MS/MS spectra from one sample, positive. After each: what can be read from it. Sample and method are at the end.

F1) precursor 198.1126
198.1127 100 precursor
170.1176 2
152.1073 55 C9H14NO+ (CH2O2 lost)
142.0499 7 C6H8NO3+ (C4H8 lost)
124.1122 2
110.0602 4 C6H8NO+ (C4H8O2 lost)
96.0445 29 C5H6NO+
91.0544 15 C7H7+
84.0446 6 C4H6NO+
83.0368 2
The ion is C10H16NO3+. Likely class: Carboxylic acids and derivatives. Possibly formed in the source. RT = 8.7 min

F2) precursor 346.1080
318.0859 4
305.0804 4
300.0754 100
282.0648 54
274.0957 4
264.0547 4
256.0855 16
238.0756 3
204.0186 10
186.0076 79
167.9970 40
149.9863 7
No annotation. RT = 8.7 min

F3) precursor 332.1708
314.1601 6 C15H24NO6+ (H2O lost)
240.1593 6 C13H22NO3+ (C2H4O4 lost)
212.1651 8 C12H22NO2+
196.0974 3
157.0863 100 C8H13O3+
139.0760 6 C8H11O2+
112.1121 6 C7H14N+
111.0806 11 C7H11O+
103.0390 10 C4H7O3+
101.0602 5 C5H9O2+
95.0856 8 C7H11+
93.0701 10 C7H9+
The ion is C15H26NO7+. RT = 8.8 min

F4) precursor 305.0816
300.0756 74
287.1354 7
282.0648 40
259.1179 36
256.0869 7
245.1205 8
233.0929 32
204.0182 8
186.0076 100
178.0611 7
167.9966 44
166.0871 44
Not annotated. RT = 8.8 min

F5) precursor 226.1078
198.1125 100 C10H16NO3+ (CO lost)
180.1020 63 C10H14NO2+ (CH2O2 lost)
162.0914 3
152.1071 68 C9H14NO+ (C2H2O3 lost)
142.0499 10 C6H8NO3+ (C5H8O lost)
138.0549 4 C7H8NO2+ (C4H8O2 lost)
124.0394 31 C6H6NO2+
112.0394 10 C5H6NO2+
110.0601 6 C6H8NO+
96.0444 34 C5H6NO+
84.0446 5 C4H6NO+
Likely formula C11H15NO4 ([M+H]+, ion C11H16NO4+). Likely class: Carboxylic acids and derivatives. RT = 8.7 min.
Chance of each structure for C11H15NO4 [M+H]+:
  CC(C)CC(C(=O)O)N(C=O)c1ccco1 (in silico): 15%
  none of these: 85%

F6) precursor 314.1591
268.1556 4
240.1600 12 C13H22NO3+ (C2H2O3 lost)
212.1649 25 C12H22NO2+
196.0972 9 C10H14NO3+
157.0861 100 C8H13O3+
139.0755 6 C8H11O2+
112.1122 6 C7H14N+
111.0809 17 C7H11O+
103.0390 20 C4H7O3+
101.0599 18 C5H9O2+
95.0857 11 C7H11+
93.0701 15 C7H9+
85.0285 4 C4H5O2+
83.0857 4
The ion is C15H24NO6+. RT = 8.7 min

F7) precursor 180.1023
180.1020 100 precursor
162.0916 99 C10H12NO+ (H2O lost)
152.1072 10 C9H14NO+ (CO lost)
144.0377 4
134.0964 5 C9H12N+ (CH2O2 lost)
134.0126 7
124.0396 59 C6H6NO2+ (C4H8 lost)
120.0810 17 C8H10N+ (C2H4O2 lost)
116.0021 55
112.0395 45 C5H6NO2+ (C5H8 lost)
97.9915 59
84.0448 5 C4H6NO+ (C6H8O lost)
78.0218 4
The ion is C10H14NO2+. Possibly formed in the source. RT = 8.6 min

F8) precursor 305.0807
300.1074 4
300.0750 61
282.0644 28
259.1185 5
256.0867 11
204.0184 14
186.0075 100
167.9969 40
Unassigned. RT = 8.7 min

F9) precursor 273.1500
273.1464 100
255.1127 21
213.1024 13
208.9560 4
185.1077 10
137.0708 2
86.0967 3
Unassigned. RT = 8.3 min

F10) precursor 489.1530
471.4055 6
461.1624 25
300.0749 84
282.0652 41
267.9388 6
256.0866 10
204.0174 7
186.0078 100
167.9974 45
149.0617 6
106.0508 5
Unknown. RT = 8.7 min

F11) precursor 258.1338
258.1336 100 precursor
230.1385 2 C11H20NO4+ (CO lost)
226.1074 2 C11H16NO4+ (CH4O lost)
212.1286 4 C11H18NO3+ (CH2O2 lost)
198.1127 4 C10H16NO3+ (C2H4O2 lost)
180.1023 7 C10H14NO2+ (C2H6O3 lost)
170.0450 40 C7H8NO4+ (C5H12O lost)
156.0653 2 C7H10NO3+
144.0655 4 C6H10NO3+
142.0862 2 C7H12NO2+
127.0390 5 C6H7O3+
115.0753 14 C6H11O2+
112.0394 2 C5H6NO2+
96.0809 8 C6H10N+
85.0285 6 C4H5O2+
The ion is C12H20NO5+. RT = 8.1 min

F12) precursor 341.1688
341.1708 85 precursor
323.1584 40
305.1436 40
295.1605 4
291.1328 43 C15H19N2O4+ (CH6O2 lost)
277.1499 4
265.1182 100 C13H17N2O4+ (C3H8O2 lost)
263.1401 5 C14H19N2O3+ (C2H6O3 lost)
226.0956 4
215.0489 3
195.0763 5 C9H11N2O3+
142.1868 4
110.0476 5
84.9599 7
Likely formula C16H24N2O6 ([M+H]+, ion C16H25N2O6+). RT = 8.2 min

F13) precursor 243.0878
243.0878 100 precursor
216.1980 1
216.0770 13 C11H10N3O2+ (HCN lost)
200.0820 3 C11H10N3O+ (HNCO lost)
198.0655 2 C11H8N3O+ (CH3NO lost)
172.0870 16 C10H10N3+ (C2HNO2 lost)
C12H10N4O2, seen as [M+H]+; assigned to lumichrome, Cc1cc2nc3[nH]c(=O)[nH]c(=O)c3nc2cc1C. Likely class: Pteridines and derivatives. RT = 8.1 min.
Chance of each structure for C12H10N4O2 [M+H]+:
  lumichrome, Cc1cc2nc3[nH]c(=O)[nH]c(=O)c3nc2cc1C: 95%
  none of these: 5%

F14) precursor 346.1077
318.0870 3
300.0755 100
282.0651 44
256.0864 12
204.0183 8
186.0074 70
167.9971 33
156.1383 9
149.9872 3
Unknown. RT = 8.8 min

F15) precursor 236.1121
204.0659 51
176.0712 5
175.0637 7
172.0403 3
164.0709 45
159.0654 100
Unknown. RT = 8.7 min

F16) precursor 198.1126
198.1124 100 precursor
181.1006 5
152.1072 65 C9H14NO+ (CH2O2 lost)
124.0392 3
115.9642 4
106.0654 3
96.0446 12 C5H6NO+
91.0543 92 C7H7+
84.0449 19 C4H6NO+
The ion is C10H16NO3+. Likely class: Carboxylic acids and derivatives. Possibly formed in the source. RT = 8.6 min

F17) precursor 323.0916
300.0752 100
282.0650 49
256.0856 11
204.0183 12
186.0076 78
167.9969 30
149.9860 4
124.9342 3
Unassigned. RT = 8.7 min

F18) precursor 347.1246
329.1138 24 C17H17N2O5+ (H2O lost)
287.1026 27 C15H15N2O4+ (C2H4O2 lost)
269.0923 100 C15H13N2O3+ (C2H6O3 lost)
257.0928 4
251.0819 6 C15H11N2O2+ (C2H8O4 lost)
241.0970 11 C14H13N2O2+
223.0872 17 C14H11N2O+
213.1022 4 C13H13N2O+
199.0872 14 C12H11N2O+
196.0757 5 C13H10NO+
195.0921 7 C13H11N2+
182.0838 6
181.0764 6 C12H9N2+
Likely formula C17H18N2O6 ([M+H]+, ion C17H19N2O6+). RT = 8.4 min.
Chance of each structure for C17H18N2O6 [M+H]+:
  COC(=O)C(O)C(O)c1cc2c([nH]c3ccccc32)c(C(O)CO)n1 (in silico): 12%
  none of these: 88%

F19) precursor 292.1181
292.1180 100 precursor
274.1075 92 C15H16NO4+ (H2O lost)
260.0913 5 C14H14NO4+ (CH4O lost)
232.0975 6 C13H14NO3+ (C2H4O2 lost)
220.1017 3
214.0866 39 C13H12NO2+ (C2H6O3 lost)
202.0501 60 C11H8NO3+ (C4H10O2 lost)
186.0916 15 C12H12NO+
176.0707 4
174.0553 19 C10H8NO2+
158.0973 4 C11H12N+
144.0654 3
131.0494 5 C9H7O+
130.0653 16 C9H8N+
120.0809 4
103.0544 5 C8H7+
101.0598 4 C5H9O2+
91.0544 3
Likely formula C15H17NO5 ([M+H]+, ion C15H18NO5+). RT = 8.6 min

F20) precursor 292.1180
292.1174 25 precursor
274.1075 100 C15H16NO4+ (H2O lost)
202.0499 68 C11H8NO3+ (C4H10O2 lost)
177.0897 7
174.0552 21 C10H8NO2+
101.0598 6 C5H9O2+
Likely formula C15H17NO5 ([M+H]+, ion C15H18NO5+). RT = 8.7 min

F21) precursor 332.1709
314.1602 6 C15H24NO6+ (H2O lost)
286.1639 7 C14H24NO5+ (CH2O2 lost)
240.1597 6 C13H22NO3+ (C2H4O4 lost)
212.1648 8 C12H22NO2+
157.0862 100 C8H13O3+
139.0759 9 C8H11O2+
111.0806 15 C7H11O+
103.0390 5 C4H7O3+
101.0599 5 C5H9O2+
95.0857 12 C7H11+
93.0700 13 C7H9+
The ion is C15H26NO7+. RT = 8.7 min

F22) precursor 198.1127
198.1127 100 precursor
152.1073 53 C9H14NO+ (CH2O2 lost)
142.0503 9 C6H8NO3+ (C4H8 lost)
124.1121 2
110.0604 4 C6H8NO+ (C4H8O2 lost)
96.0445 27 C5H6NO+
91.0544 16 C7H7+
84.0448 4 C4H6NO+
83.0367 2
The ion is C10H16NO3+. Likely class: Carboxylic acids and derivatives. Possibly formed in the source. RT = 8.7 min

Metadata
Species: Fusarium culmorum and Serratia plymuthica
Mass spectrometer: Q-Exactive
Preparation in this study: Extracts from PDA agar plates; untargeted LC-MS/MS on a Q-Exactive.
This injection: medium: PDA agar; treatment: co-culture interaction zone
Study: Fusarium - Serratia Interaction
Accession: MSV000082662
